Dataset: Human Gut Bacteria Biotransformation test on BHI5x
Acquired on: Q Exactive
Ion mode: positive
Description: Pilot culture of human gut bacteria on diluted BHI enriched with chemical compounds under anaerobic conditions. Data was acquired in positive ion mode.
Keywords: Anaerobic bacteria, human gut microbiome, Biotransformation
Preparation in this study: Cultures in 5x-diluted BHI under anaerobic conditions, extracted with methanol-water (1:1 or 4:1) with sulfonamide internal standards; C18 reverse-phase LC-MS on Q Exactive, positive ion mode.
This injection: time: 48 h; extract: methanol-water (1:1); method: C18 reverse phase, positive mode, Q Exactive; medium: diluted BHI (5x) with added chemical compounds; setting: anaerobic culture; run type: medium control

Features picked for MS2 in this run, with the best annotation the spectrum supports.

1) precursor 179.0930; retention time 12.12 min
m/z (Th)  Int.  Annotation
69.0451  30
95.0606  193  C5H7N2+
120.0558  50  C6H6N3+
137.0824  999  C6H9N4+
179.0930  198  C8H11N4O+ precursor
Call: The ion is C8H11N4O+.

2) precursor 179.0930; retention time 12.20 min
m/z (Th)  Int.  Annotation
68.0499  35
69.0452  35
95.0605  194  C5H7N2+
120.0558  47  C6H6N3+
137.0824  999  C6H9N4+
179.0929  193  C8H11N4O+ precursor
Call: The ion is C8H11N4O+.

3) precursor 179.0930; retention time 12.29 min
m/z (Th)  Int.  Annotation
68.0500  40  C4H6N+
69.0452  32
95.0605  228  C5H7N2+
120.0560  52  C6H6N3+
137.0824  999  C6H9N4+
179.0931  157  C8H11N4O+ precursor
Call: The ion is C8H11N4O+.

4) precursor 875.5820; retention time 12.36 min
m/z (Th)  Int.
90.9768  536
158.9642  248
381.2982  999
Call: Not annotated.

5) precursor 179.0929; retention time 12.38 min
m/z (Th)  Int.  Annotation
68.0500  38
69.0451  31
95.0606  204  C5H7N2+
96.0558  34
120.0559  51  C6H6N3+
137.0824  999  C6H9N4+
179.0930  197  C8H11N4O+ precursor
Call: The ion is C8H11N4O+.
